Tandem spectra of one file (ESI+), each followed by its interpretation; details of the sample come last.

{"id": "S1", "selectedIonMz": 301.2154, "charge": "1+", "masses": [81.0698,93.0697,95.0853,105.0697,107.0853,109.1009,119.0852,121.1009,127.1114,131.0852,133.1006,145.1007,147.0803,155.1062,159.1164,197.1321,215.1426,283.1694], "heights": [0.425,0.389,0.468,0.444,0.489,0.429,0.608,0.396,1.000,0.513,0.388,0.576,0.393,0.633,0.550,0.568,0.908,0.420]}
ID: The ion is C20H29O2+. Eluted at 396 s.
Peaks:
- 81.0698 C6H9+
- 93.0697 C7H9+
- 95.0853 C7H11+
- 105.0697 C8H9+ loss of C12H20O2
- 107.0853 C8H11+ loss of C12H18O2
- 109.1009 C8H13+ loss of C12H16O2
- 119.0852 C9H11+ loss of C11H18O2
- 127.1114 C8H15O+ loss of C12H14O
- 131.0852 C10H11+ loss of C10H18O2
- 147.0803 C10H11O+ loss of C10H18O
- 155.1062 C9H15O2+ loss of C11H14
- 197.1321 C15H17+ loss of C5H12O2
- 215.1426 C15H19O+ loss of C5H10O

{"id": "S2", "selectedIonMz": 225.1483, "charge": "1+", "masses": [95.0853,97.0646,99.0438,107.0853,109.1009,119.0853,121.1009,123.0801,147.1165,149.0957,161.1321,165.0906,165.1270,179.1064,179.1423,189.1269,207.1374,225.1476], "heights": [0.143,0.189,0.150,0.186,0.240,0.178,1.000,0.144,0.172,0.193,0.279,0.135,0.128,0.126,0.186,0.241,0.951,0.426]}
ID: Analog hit: 7-methylidene-10-oxo-4-propan-2-ylundec-5-enoic acid | C=C(C=CC(CCC(=O)O)C(C)C)CCC(C)=O | [M+H]+ | delta -28.0313 | -C2H4. Formula C13H20O3, [M+H]+. The link is tentative. Eluted at 389 s.
Peaks:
- 95.0853 C7H11+ loss of C6H10O3
- 97.0646 C6H9O+ loss of C7H12O2
- 99.0438 C5H7O2+ loss of C8H14O
- 107.0853 C8H11+ loss of C5H10O3
- 109.1009 C8H13+ loss of C5H8O3
- 119.0853 C9H11+ loss of C4H10O3
- 123.0801 C8H11O+ loss of C5H10O2
- 147.1165 C11H15+ loss of C2H6O3
- 149.0957 C10H13O+ loss of C3H8O2
- 161.1321 C12H17+ loss of CH2O2 + H2O
- 165.0906 C10H13O2+ loss of C3H8O
- 165.1270 C11H17O+ loss of C2H4O2
- 179.1064 C11H15O2+ loss of C2H6O
- 189.1269 C13H17O+ loss of 2 H2O
- 207.1374 C13H19O2+ loss of H2O
- 225.1476 precursor

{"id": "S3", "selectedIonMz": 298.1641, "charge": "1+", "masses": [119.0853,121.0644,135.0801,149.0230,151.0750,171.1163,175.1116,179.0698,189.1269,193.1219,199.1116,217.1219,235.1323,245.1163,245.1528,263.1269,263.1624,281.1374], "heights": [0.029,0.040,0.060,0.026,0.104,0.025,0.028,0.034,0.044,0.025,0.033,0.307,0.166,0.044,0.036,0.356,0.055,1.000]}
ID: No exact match. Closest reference: Ambrosic acid, C=C(C(=O)O)C1CC2(C)C(=O)CCC23OC1CC3C ([M+NH4]+ 282.1700), shifted by +15.9949 (+O). Formula C15H20O5, [M+NH4]+. Treat the relationship as a lead only. Eluted at 376 s.
Peaks:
- 119.0853 C9H11+ loss of C6H13NO5
- 121.0644 C8H9O+ loss of C7H15NO4
- 135.0801 C9H11O+ loss of C6H13NO4
- 175.1116 C12H15O+ loss of C3H9NO4
- 179.0698 C10H11O3+ loss of C5H13NO2
- 189.1269 C13H17O+ loss of C2H7NO4
- 193.1219 C12H17O2+ loss of C3H7NO3
- 199.1116 C14H15O+ loss of CH9NO4
- 217.1219 C14H17O2+ loss of CH7NO3
- 235.1323 C14H19O3+ loss of CH5NO2
- 245.1163 C15H17O3+ loss of 2 H2O + NH3
- 263.1269 C15H19O4+ loss of H2O + NH3
- 281.1374 C15H21O5+ loss of NH3

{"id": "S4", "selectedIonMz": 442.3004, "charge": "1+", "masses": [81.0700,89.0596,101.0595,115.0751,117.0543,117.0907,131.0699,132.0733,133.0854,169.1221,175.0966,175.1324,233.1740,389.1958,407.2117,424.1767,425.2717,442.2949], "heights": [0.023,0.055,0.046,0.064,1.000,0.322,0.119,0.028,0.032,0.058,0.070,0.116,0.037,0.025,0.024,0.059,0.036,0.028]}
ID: C20H44NO9+; most likely C20H40O9 as [M+NH4]+. No structure assigned. Eluted at 397 s.
Peaks:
- 89.0596 C4H9O2+
- 101.0595 C5H9O2+
- 115.0751 C6H11O2+
- 117.0543 C5H9O3+
- 117.0907 C6H13O2+
- 131.0699 C6H11O3+
- 169.1221 C10H17O2+
- 175.0966 C8H15O4+
- 175.1324 C9H19O3+
- 442.2949 precursor

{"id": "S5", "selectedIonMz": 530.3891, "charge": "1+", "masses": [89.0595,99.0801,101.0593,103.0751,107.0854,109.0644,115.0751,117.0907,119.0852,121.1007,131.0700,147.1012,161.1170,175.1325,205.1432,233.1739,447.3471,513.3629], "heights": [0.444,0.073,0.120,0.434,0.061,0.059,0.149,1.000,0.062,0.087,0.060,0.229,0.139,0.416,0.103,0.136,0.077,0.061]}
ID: C25H56NO10+; most likely C25H52O10 as [M+NH4]+. No structure assigned. Eluted at 429 s.
Peaks:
- 89.0595 C4H9O2+
- 99.0801 C6H11O+
- 101.0593 C5H9O2+
- 103.0751 C5H11O2+
- 107.0854 C8H11+
- 109.0644 C7H9O+
- 115.0751 C6H11O2+
- 117.0907 C6H13O2+
- 119.0852 C9H11+
- 131.0700 C6H11O3+
- 147.1012 C7H15O3+
- 161.1170 C8H17O3+
- 175.1325 C9H19O3+
- 205.1432 C10H21O4+
- 233.1739 C12H25O4+
- 513.3629 C25H53O10+ loss of NH3

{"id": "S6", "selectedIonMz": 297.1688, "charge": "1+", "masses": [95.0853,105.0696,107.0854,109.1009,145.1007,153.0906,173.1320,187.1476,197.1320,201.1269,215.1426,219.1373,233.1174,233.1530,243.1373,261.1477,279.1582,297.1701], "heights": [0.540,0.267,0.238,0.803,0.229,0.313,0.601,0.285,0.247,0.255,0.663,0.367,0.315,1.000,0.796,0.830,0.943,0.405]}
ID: The ion is C16H25O5+. Eluted at 362 s.
Peaks:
- 95.0853 C7H11+
- 105.0696 C8H9+ loss of C8H16O5
- 107.0854 C8H11+ loss of C8H14O5
- 109.1009 C8H13+ loss of C8H12O5
- 153.0906 C9H13O2+ loss of C7H12O3
- 173.1320 C13H17+ loss of C3H8O5
- 187.1476 C14H19+ loss of C2H6O5
- 197.1320 C15H17+ loss of CH8O5
- 201.1269 C14H17O+ loss of C2H8O4
- 215.1426 C15H19O+ loss of CH6O4
- 219.1373 C14H19O2+ loss of C2H6O3
- 233.1174 C14H17O3+ loss of C2H8O2
- 233.1530 C15H21O2+ loss of CH2O2 + H2O
- 243.1373 C16H19O2+ loss of 3 H2O
- 261.1477 C16H21O3+ loss of 2 H2O
- 279.1582 C16H23O4+ loss of H2O
- 297.1701 precursor

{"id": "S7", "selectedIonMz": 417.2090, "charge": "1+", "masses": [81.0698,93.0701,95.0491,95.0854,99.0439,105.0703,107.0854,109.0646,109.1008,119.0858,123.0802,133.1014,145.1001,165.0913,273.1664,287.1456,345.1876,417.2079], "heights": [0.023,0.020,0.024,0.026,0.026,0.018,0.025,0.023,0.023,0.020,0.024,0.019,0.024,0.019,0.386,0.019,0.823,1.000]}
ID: C18H34NaO9+; most likely C18H34O9 as [M+Na]+. No structure assigned. Class: Carboxylic acids and derivatives. Eluted at 384 s.
Structure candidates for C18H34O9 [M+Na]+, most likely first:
- O=C(O)CCOCCCOCCCOCCCOCCCOCCC(=O)O (in silico): 0.15
- C=CCOCCOCCOCCOCCOCCOCCOCCC(=O)O: 0.08
- not listed: 0.77
Peaks:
- 273.1664 C12H26NaO5+ loss of C6H8O4
- 345.1876 C15H30NaO7+ loss of C3H4O2
- 417.2079 precursor

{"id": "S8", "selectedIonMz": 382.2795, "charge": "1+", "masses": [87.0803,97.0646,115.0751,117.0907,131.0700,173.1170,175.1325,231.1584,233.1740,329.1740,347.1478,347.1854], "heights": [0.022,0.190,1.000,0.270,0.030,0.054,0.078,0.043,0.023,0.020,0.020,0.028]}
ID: C18H40NO7+; most likely C18H36O7 as [M+NH4]+. No structure assigned. Eluted at 385 s.
Structure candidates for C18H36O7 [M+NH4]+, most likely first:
- CC(O)COC(C)COC(C)COC(C)COC(C)COCC1CO1 (in silico): 0.07
- CC(O)COC(C)COCC(C)OCC(C)OCC1COC(C)(C)O1: 0.04
- CC(=O)COCC(C)OCC(C)OCC(C)OCC(C)OCC(C)O (in silico): 0.03
- not listed: 0.86
Peaks:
- 97.0646 C6H9O+
- 115.0751 C6H11O2+
- 117.0907 C6H13O2+
- 173.1170 C9H17O3+
- 175.1325 C9H19O3+

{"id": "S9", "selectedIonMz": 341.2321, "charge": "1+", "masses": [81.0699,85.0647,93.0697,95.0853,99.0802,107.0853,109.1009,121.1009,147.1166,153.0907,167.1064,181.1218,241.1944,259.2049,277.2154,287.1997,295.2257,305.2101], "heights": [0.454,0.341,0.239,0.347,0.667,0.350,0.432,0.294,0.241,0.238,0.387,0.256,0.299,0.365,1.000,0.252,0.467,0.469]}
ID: The ion is C19H33O5+. Eluted at 446 s.
Peaks:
- 81.0699 C6H9+
- 85.0647 C5H9O+
- 93.0697 C7H9+
- 95.0853 C7H11+
- 99.0802 C6H11O+
- 107.0853 C8H11+
- 109.1009 C8H13+
- 147.1166 C11H15+ loss of C8H18O5
- 153.0907 C9H13O2+ loss of C10H20O3
- 167.1064 C10H15O2+ loss of C9H18O3
- 181.1218 C11H17O2+ loss of C8H16O3
- 241.1944 C18H25+ loss of CH8O5
- 259.2049 C18H27O+ loss of CH6O4
- 277.2154 C18H29O2+ loss of CH2O2 + H2O
- 287.1997 C19H27O2+ loss of 3 H2O
- 295.2257 C18H31O3+ loss of CH2O2
- 305.2101 C19H29O3+ loss of 2 H2O

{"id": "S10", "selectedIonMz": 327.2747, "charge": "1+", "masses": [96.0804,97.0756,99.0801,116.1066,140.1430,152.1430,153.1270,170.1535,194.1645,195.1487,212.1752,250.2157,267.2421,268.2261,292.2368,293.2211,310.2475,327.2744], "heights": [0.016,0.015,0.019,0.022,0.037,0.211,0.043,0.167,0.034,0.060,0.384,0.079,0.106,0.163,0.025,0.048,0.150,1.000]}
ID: C17H35N4O2+; most likely C17H34N4O2 as [M+H]+. No structure assigned. Eluted at 428 s.
Peaks:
- 96.0804 C6H10N+
- 97.0756 C5H9N2+
- 99.0801 C6H11O+
- 116.1066 C6H14NO+
- 140.1430 C9H18N+ loss of C8H17N3O2
- 152.1430 C10H18N+ loss of C7H17N3O2
- 153.1270 C10H17O+ loss of C7H18N4O
- 170.1535 C10H20NO+ loss of C7H15N3O
- 194.1645 C11H20N3+ loss of C6H15NO2
- 195.1487 C11H19N2O+ loss of C6H16N2O
- 212.1752 C11H22N3O+ loss of C6H13NO
- 250.2157 C16H28NO+ loss of CH7N3O
- 267.2421 C16H31N2O+ loss of CH4N2O
- 268.2261 C16H30NO2+ loss of CH5N3
- 292.2368 C17H30N3O+ loss of H2O + NH3
- 310.2475 C17H32N3O2+ loss of NH3
- 327.2744 precursor

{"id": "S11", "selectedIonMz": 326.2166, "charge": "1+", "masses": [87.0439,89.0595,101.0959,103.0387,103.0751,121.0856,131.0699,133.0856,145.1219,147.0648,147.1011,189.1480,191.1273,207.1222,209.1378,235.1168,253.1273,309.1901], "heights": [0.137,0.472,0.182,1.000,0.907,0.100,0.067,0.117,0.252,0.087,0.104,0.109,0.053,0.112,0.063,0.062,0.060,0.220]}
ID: C14H32NO7+; most likely C14H28O7 as [M+NH4]+. No structure assigned. Eluted at 361 s.
Structure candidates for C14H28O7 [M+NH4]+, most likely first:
- 2-[2-[2-[2-(2-butoxyethoxy)ethoxy]ethoxy]ethoxy]acetic acid, CCCCOCCOCCOCCOCCOCC(=O)O: 0.46
- not listed: 0.54
Peaks:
- 87.0439 C4H7O2+
- 89.0595 C4H9O2+
- 101.0959 C6H13O+
- 103.0387 C4H7O3+
- 103.0751 C5H11O2+
- 131.0699 C6H11O3+ loss of C8H21NO4
- 145.1219 C8H17O2+ loss of C6H15NO5
- 147.0648 C6H11O4+ loss of C8H21NO3
- 147.1011 C7H15O3+ loss of C7H17NO4
- 189.1480 C10H21O3+ loss of C4H11NO4
- 191.1273 C9H19O4+ loss of C5H13NO3
- 207.1222 C9H19O5+ loss of C5H13NO2
- 209.1378 C9H21O5+ loss of C5H11NO2
- 253.1273 C10H21O7+ loss of C4H11N
- 309.1901 C14H29O7+ loss of NH3

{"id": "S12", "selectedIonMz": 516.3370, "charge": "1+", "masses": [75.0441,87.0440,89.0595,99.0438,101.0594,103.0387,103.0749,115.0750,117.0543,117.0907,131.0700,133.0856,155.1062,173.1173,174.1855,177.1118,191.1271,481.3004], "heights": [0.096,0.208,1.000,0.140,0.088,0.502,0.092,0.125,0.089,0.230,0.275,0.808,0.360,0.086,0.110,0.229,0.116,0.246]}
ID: C23H50NO11+; most likely C23H46O11 as [M+NH4]+. No structure assigned. Eluted at 377 s.
Structure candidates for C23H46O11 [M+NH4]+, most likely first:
- C=CCOCCOCCOCCOCCOCCOCCOCCOCCOCCOCCO: 0.22
- not listed: 0.78
Peaks:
- 75.0441 C3H7O2+
- 87.0440 C4H7O2+
- 89.0595 C4H9O2+
- 99.0438 C5H7O2+
- 101.0594 C5H9O2+
- 103.0387 C4H7O3+
- 103.0749 C5H11O2+
- 115.0750 C6H11O2+
- 117.0543 C5H9O3+
- 117.0907 C6H13O2+
- 131.0700 C6H11O3+
- 155.1062 C9H15O2+
- 173.1173 C9H17O3+
- 174.1855 C10H24NO+
- 177.1118 C8H17O4+
- 191.1271 C9H19O4+
- 481.3004 C23H45O10+ loss of H2O + NH3

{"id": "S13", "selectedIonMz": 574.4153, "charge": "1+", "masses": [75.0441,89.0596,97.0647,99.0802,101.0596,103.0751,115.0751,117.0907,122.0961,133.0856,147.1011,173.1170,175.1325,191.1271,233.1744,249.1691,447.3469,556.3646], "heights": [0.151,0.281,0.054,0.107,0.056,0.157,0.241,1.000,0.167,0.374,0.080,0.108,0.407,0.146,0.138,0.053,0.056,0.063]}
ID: C27H60NO11+; most likely C27H56O11 as [M+NH4]+. No structure assigned. Eluted at 436 s.
Structure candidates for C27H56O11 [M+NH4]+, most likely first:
- CC(CO)OCC(C)OCC(C)OCC(C)OCC(C)OCC(C)OCC(C)OCCOCCOCCO (in silico): 0.10
- not listed: 0.90
Peaks:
- 75.0441 C3H7O2+
- 89.0596 C4H9O2+
- 97.0647 C6H9O+
- 99.0802 C6H11O+
- 101.0596 C5H9O2+
- 103.0751 C5H11O2+
- 115.0751 C6H11O2+
- 117.0907 C6H13O2+
- 147.1011 C7H15O3+
- 173.1170 C9H17O3+
- 175.1325 C9H19O3+
- 191.1271 C9H19O4+
- 233.1744 C12H25O4+
- 249.1691 C12H25O5+

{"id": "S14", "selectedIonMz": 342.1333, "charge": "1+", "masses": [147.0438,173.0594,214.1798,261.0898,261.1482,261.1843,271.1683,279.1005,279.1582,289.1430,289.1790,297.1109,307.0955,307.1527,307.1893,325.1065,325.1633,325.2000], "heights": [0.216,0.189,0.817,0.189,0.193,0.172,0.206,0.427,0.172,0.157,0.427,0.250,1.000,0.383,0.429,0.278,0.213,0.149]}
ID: C19H20NO5+; most likely C19H16O5 as [M+NH4]+. No structure assigned. Eluted at 433 s.
Peaks:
- 147.0438 C9H7O2+ loss of C10H13NO3
- 173.0594 C11H9O2+ loss of C8H11NO3
- 261.0898 C18H13O2+ loss of CH7NO3
- 279.1005 C18H15O3+ loss of CH5NO2
- 297.1109 C18H17O4+ loss of CH3NO
- 307.0955 C19H15O4+ loss of H2O + NH3
- 325.1065 C19H17O5+ loss of NH3

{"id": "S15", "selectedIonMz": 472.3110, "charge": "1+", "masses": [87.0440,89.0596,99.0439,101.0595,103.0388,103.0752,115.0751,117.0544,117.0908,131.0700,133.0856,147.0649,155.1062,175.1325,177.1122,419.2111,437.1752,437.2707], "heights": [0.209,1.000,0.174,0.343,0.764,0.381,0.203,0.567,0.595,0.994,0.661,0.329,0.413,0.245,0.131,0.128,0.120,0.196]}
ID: C21H46NO10+; most likely C21H42O10 as [M+NH4]+. No structure assigned. Eluted at 366 s.
Structure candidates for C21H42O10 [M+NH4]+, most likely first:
- C=CCOCCOCCOCCOCCOCCOCCOCCOCCOCCO: 0.28
- CCCCOC(=O)CCOCCOCCOCCOCCOCCOCCOCCO: 0.06
- not listed: 0.66
Peaks:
- 87.0440 C4H7O2+
- 89.0596 C4H9O2+
- 99.0439 C5H7O2+
- 101.0595 C5H9O2+
- 103.0388 C4H7O3+
- 103.0752 C5H11O2+
- 115.0751 C6H11O2+
- 117.0544 C5H9O3+
- 117.0908 C6H13O2+
- 131.0700 C6H11O3+
- 147.0649 C6H11O4+
- 155.1062 C9H15O2+
- 175.1325 C9H19O3+
- 177.1122 C8H17O4+

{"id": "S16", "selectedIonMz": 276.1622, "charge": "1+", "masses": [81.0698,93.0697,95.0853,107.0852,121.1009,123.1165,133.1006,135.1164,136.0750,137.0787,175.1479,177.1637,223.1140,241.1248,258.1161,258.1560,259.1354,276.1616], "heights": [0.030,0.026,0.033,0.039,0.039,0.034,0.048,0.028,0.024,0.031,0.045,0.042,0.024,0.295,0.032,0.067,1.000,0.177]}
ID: C13H26NO3S+; most likely C13H22O3S as [M+NH4]+. No structure assigned. Eluted at 422 s.
Peaks:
- 175.1479 C13H19+ loss of H7NO3S
- 177.1637 C13H21+ loss of H5NO3S
- 241.1248 C13H21O2S+ loss of H2O + NH3
- 259.1354 C13H23O3S+ loss of NH3
- 276.1616 precursor

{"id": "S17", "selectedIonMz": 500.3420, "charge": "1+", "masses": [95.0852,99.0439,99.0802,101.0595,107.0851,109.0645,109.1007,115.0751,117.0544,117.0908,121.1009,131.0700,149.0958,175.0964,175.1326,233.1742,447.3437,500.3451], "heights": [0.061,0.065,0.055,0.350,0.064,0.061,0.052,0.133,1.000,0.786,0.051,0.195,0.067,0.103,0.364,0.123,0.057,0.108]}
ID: C23H50NO10+; most likely C23H46O10 as [M+NH4]+. No structure assigned. Eluted at 444 s.
Structure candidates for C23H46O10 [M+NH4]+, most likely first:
- CC(O)COC(C)COC(C)COC(C)COC(C)COC(C)COC(C)COCC(=O)O (in silico): 0.07
- CC(CO)OCC(C)OCC(C)OCC(C)OCC(C)OCC(C)OCC(C)OCC(=O)O (in silico): 0.04
- not listed: 0.89
Peaks:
- 95.0852 C7H11+
- 99.0439 C5H7O2+
- 99.0802 C6H11O+
- 101.0595 C5H9O2+
- 107.0851 C8H11+
- 109.0645 C7H9O+
- 109.1007 C8H13+
- 115.0751 C6H11O2+
- 117.0544 C5H9O3+
- 117.0908 C6H13O2+
- 131.0700 C6H11O3+
- 149.0958 C10H13O+
- 175.0964 C8H15O4+
- 175.1326 C9H19O3+
- 233.1742 C12H25O4+
- 500.3451 precursor

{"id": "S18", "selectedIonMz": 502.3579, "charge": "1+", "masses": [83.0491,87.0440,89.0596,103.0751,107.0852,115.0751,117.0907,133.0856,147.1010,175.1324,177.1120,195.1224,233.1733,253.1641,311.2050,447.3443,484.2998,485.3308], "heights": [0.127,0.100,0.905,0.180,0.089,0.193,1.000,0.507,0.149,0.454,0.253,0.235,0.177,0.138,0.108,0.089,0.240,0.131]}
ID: C23H52NO10+; most likely C23H48O10 as [M+NH4]+. No structure assigned. Eluted at 366 s.
Structure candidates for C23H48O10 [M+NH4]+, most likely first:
- CC(CO)OCC(C)OCC(C)OCC(C)OCC(C)OCCOCCOCCOCCO (in silico): 0.13
- not listed: 0.87
Peaks:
- 83.0491 C5H7O+
- 87.0440 C4H7O2+
- 89.0596 C4H9O2+
- 103.0751 C5H11O2+
- 107.0852 C8H11+
- 115.0751 C6H11O2+
- 117.0907 C6H13O2+
- 147.1010 C7H15O3+
- 175.1324 C9H19O3+
- 177.1120 C8H17O4+
- 195.1224 C8H19O5+
- 233.1733 C12H25O4+
- 253.1641 C11H25O6+
- 311.2050 C14H31O7+ loss of C9H21NO3
- 485.3308 C23H49O10+ loss of NH3

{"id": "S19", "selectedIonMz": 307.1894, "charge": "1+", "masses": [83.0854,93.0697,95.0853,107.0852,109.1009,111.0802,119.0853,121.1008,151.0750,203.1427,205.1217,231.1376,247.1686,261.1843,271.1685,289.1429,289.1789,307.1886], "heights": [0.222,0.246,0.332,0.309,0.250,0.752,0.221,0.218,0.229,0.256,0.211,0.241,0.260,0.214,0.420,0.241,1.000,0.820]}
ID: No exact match. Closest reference: 12,15-dihydroxy-7-methyl-8-oxabicyclo[11.3.0]hexadeca-2,10-dien-9-one, CC1CCCC=CC2CC(O)CC2C(O)C=CC(=O)O1 ([M+H-H2O]+ 263.1642), shifted by +44.0262 (+C2H4O). That gives C18H27O4+. The link is tentative. Eluted at 433 s.
Peaks:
- 83.0854 C6H11+
- 93.0697 C7H9+
- 95.0853 C7H11+
- 107.0852 C8H11+
- 109.1009 C8H13+ loss of C10H14O4
- 111.0802 C7H11O+ loss of C11H16O3
- 119.0853 C9H11+ loss of C9H16O4
- 151.0750 C9H11O2+ loss of C9H16O2
- 203.1427 C14H19O+ loss of C4H8O3
- 261.1843 C17H25O2+ loss of CH2O2
- 271.1685 C18H23O2+ loss of 2 H2O
- 289.1789 C18H25O3+ loss of H2O
- 307.1886 precursor

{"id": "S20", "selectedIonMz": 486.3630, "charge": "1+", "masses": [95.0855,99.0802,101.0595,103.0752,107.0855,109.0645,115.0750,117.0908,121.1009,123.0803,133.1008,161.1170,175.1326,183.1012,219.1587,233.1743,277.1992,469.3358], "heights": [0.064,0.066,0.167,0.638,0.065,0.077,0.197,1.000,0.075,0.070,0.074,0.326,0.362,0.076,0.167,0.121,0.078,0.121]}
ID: C23H52NO9+; most likely C23H48O9 as [M+NH4]+. No structure assigned. Eluted at 421 s.
Structure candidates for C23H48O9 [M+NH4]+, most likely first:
- CC(O)COC(C)COC(C)COC(C)COC(C)COC(C)COC(C)COCCO (in silico): 0.06
- CC(CO)OCC(C)OCC(C)OCC(C)OCC(C)OCC(C)OCC(C)OCCO (in silico): 0.05
- not listed: 0.89
Peaks:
- 95.0855 C7H11+
- 99.0802 C6H11O+
- 101.0595 C5H9O2+
- 103.0752 C5H11O2+
- 107.0855 C8H11+
- 109.0645 C7H9O+
- 115.0750 C6H11O2+
- 117.0908 C6H13O2+
- 123.0803 C8H11O+
- 161.1170 C8H17O3+
- 175.1326 C9H19O3+
- 183.1012 C10H15O3+
- 219.1587 C11H23O4+
- 233.1743 C12H25O4+
- 469.3358 C23H49O9+ loss of NH3

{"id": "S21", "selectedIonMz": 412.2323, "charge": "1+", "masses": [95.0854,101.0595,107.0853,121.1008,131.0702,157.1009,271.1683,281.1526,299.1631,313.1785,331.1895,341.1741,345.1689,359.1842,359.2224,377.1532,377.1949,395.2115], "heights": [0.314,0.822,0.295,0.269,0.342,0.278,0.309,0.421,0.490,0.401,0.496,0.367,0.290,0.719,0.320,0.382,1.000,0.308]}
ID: C21H34NO7+; most likely C21H30O7 as [M+NH4]+. No structure assigned. Eluted at 425 s.
Peaks:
- 95.0854 C7H11+
- 101.0595 C5H9O2+
- 107.0853 C8H11+
- 131.0702 C6H11O3+
- 157.1009 C12H13+
- 271.1683 C18H23O2+ loss of C3H11NO5
- 281.1526 C19H21O2+ loss of C2H13NO5
- 299.1631 C19H23O3+ loss of C2H11NO4
- 313.1785 C20H25O3+ loss of CH9NO4
- 331.1895 C20H27O4+ loss of CH7NO3
- 341.1741 C21H25O4+ loss of H9NO3
- 345.1689 C20H25O5+ loss of CH9NO2
- 359.1842 C21H27O5+ loss of 2 H2O + NH3
- 377.1949 C21H29O6+ loss of H2O + NH3

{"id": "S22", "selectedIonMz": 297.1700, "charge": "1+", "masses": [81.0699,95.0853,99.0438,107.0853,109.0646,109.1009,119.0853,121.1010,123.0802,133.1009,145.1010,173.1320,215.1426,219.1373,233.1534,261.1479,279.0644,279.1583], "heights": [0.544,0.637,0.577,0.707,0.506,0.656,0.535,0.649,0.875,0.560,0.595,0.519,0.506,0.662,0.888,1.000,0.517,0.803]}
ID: The ion is C16H25O5+. Eluted at 410 s.
Peaks:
- 81.0699 C6H9+
- 95.0853 C7H11+
- 99.0438 C5H7O2+ loss of C11H18O3
- 107.0853 C8H11+ loss of C8H14O5
- 109.0646 C7H9O+ loss of C9H16O4
- 109.1009 C8H13+ loss of C8H12O5
- 119.0853 C9H11+ loss of C7H14O5
- 123.0802 C8H11O+ loss of C8H14O4
- 173.1320 C13H17+ loss of C3H8O5
- 215.1426 C15H19O+ loss of CH6O4
- 219.1373 C14H19O2+ loss of C2H6O3
- 233.1534 C15H21O2+ loss of CH2O2 + H2O
- 261.1479 C16H21O3+ loss of 2 H2O
- 279.1583 C16H23O4+ loss of H2O

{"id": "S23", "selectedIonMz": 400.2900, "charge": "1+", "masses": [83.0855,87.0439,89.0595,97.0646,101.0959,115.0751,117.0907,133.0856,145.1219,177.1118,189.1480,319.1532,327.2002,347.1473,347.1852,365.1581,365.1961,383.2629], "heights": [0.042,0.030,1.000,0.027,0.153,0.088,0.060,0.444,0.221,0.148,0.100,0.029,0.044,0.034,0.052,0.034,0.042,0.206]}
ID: C18H42NO8+; most likely C18H38O8 as [M+NH4]+. No structure assigned. Class: Organooxygen compounds. Eluted at 372 s.
Structure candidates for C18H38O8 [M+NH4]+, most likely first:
- CCCCOCCOCCOCCOCCOCCOCCOCCO: 0.37
- CC(C)COCCOCCOCCOCCOCCOCCOCCO: 0.04
- not listed: 0.59
Peaks:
- 83.0855 C6H11+
- 89.0595 C4H9O2+
- 101.0959 C6H13O+
- 115.0751 C6H11O2+
- 117.0907 C6H13O2+
- 145.1219 C8H17O2+
- 177.1118 C8H17O4+
- 189.1480 C10H21O3+
- 327.2002 C14H31O8+ loss of C4H11N
- 383.2629 C18H39O8+ loss of NH3

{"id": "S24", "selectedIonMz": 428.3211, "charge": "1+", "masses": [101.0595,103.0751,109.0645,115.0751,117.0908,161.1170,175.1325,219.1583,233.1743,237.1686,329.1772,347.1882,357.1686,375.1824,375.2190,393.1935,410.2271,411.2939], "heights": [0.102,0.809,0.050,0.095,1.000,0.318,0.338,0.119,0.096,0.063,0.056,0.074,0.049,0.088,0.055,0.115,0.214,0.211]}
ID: C20H46NO8+; most likely C20H42O8 as [M+NH4]+. No structure assigned. Eluted at 383 s.
Peaks:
- 101.0595 C5H9O2+
- 103.0751 C5H11O2+
- 109.0645 C7H9O+
- 115.0751 C6H11O2+
- 117.0908 C6H13O2+
- 161.1170 C8H17O3+
- 175.1325 C9H19O3+
- 219.1583 C11H23O4+
- 233.1743 C12H25O4+ loss of C8H21NO4
- 237.1686 C11H25O5+ loss of C9H21NO3
- 411.2939 C20H43O8+ loss of NH3

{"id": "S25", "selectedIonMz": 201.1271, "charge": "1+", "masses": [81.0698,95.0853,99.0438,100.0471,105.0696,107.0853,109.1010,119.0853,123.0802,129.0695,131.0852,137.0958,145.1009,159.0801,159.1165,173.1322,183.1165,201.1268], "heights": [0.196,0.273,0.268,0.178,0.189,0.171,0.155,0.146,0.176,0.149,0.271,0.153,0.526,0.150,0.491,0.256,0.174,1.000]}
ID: The ion is C14H17O+. Eluted at 361 s.
Peaks:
- 81.0698 C6H9+ loss of C8H8O
- 95.0853 C7H11+ loss of C7H6O
- 105.0696 C8H9+ loss of C6H8O
- 107.0853 C8H11+ loss of C6H6O
- 109.1010 C8H13+ loss of C6H4O
- 119.0853 C9H11+ loss of C5H6O
- 123.0802 C8H11O+ loss of C6H6
- 129.0695 C10H9+ loss of C4H8O
- 131.0852 C10H11+ loss of C4H6O
- 137.0958 C9H13O+ loss of C5H4
- 159.0801 C11H11O+ loss of C3H6
- 173.1322 C13H17+ loss of CO
- 183.1165 C14H15+ loss of H2O
- 201.1268 precursor

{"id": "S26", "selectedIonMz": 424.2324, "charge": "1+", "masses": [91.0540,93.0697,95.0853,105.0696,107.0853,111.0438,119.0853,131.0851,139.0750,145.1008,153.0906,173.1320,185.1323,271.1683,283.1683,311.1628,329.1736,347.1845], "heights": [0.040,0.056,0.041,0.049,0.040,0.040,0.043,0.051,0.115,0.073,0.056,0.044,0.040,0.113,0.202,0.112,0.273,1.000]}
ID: C22H34NO7+; most likely C22H30O7 as [M+NH4]+. No structure assigned. Eluted at 452 s.
Peaks:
- 91.0540 C7H7+
- 93.0697 C7H9+
- 95.0853 C7H11+
- 105.0696 C8H9+
- 107.0853 C8H11+
- 111.0438 C6H7O2+
- 119.0853 C9H11+
- 131.0851 C10H11+
- 139.0750 C8H11O2+
- 153.0906 C9H13O2+
- 173.1320 C13H17+
- 271.1683 C18H23O2+ loss of C4H11NO5
- 283.1683 C19H23O2+ loss of C3H11NO5
- 311.1628 C20H23O3+ loss of C2H11NO4
- 329.1736 C20H25O4+ loss of C2H9NO3
- 347.1845 C20H27O5+ loss of C2H7NO2

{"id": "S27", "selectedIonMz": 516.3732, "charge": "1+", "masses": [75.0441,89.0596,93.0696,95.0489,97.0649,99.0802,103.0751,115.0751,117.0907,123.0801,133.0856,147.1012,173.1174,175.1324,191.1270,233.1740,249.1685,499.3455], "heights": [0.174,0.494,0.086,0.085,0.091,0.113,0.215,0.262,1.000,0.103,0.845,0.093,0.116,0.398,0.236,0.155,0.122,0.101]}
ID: C24H54NO10+; most likely C24H50O10 as [M+NH4]+. No structure assigned. Eluted at 399 s.
Peaks:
- 75.0441 C3H7O2+
- 89.0596 C4H9O2+
- 93.0696 C7H9+
- 95.0489 C6H7O+
- 97.0649 C6H9O+
- 99.0802 C6H11O+
- 103.0751 C5H11O2+
- 115.0751 C6H11O2+
- 117.0907 C6H13O2+
- 123.0801 C8H11O+
- 147.1012 C7H15O3+
- 173.1174 C9H17O3+
- 175.1324 C9H19O3+
- 191.1270 C9H19O4+
- 233.1740 C12H25O4+
- 249.1685 C12H25O5+
- 499.3455 C24H51O10+ loss of NH3

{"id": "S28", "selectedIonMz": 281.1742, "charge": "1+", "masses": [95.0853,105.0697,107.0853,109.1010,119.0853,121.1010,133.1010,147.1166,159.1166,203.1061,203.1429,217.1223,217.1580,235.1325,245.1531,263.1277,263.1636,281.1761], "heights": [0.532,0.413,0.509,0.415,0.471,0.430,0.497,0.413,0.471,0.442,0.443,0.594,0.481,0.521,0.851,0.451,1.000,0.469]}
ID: The ion is C16H25O4+. Eluted at 412 s.
Peaks:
- 95.0853 C7H11+ loss of C9H14O4
- 105.0697 C8H9+ loss of C8H16O4
- 107.0853 C8H11+ loss of C8H14O4
- 109.1010 C8H13+ loss of C8H12O4
- 119.0853 C9H11+ loss of C7H14O4
- 147.1166 C11H15+ loss of C5H10O4
- 203.1061 C13H15O2+ loss of C3H10O2
- 203.1429 C14H19O+ loss of C2H6O3
- 217.1223 C14H17O2+ loss of C2H8O2
- 217.1580 C15H21O+ loss of CH2O2 + H2O
- 235.1325 C14H19O3+ loss of C2H6O
- 245.1531 C16H21O2+ loss of 2 H2O
- 263.1636 C16H23O3+ loss of H2O
- 281.1761 precursor

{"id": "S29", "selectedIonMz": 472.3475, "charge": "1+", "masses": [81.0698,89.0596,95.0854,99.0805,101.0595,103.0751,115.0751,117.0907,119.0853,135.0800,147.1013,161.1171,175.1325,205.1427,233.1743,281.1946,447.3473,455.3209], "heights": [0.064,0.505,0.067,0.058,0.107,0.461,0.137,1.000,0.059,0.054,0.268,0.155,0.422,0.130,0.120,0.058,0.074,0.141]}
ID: C22H50NO9+; most likely C22H46O9 as [M+NH4]+. No structure assigned. Class: Organooxygen compounds. Eluted at 389 s.
Structure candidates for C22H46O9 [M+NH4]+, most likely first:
- OCCCOCCCOCCCOCCCOCCCOCCCOCCOCCO (in silico): 0.09
- CC(CO)OCC(C)OCC(C)OCC(C)OCC(C)OCC(C)OCCOCCO (in silico): 0.03
- not listed: 0.88
Peaks:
- 81.0698 C6H9+
- 89.0596 C4H9O2+
- 95.0854 C7H11+
- 99.0805 C6H11O+
- 101.0595 C5H9O2+
- 103.0751 C5H11O2+
- 115.0751 C6H11O2+
- 117.0907 C6H13O2+
- 119.0853 C9H11+
- 135.0800 C9H11O+
- 147.1013 C7H15O3+
- 161.1171 C8H17O3+
- 175.1325 C9H19O3+
- 205.1427 C10H21O4+
- 233.1743 C12H25O4+
- 281.1946 C13H29O6+ loss of C9H21NO3
- 455.3209 C22H47O9+ loss of NH3
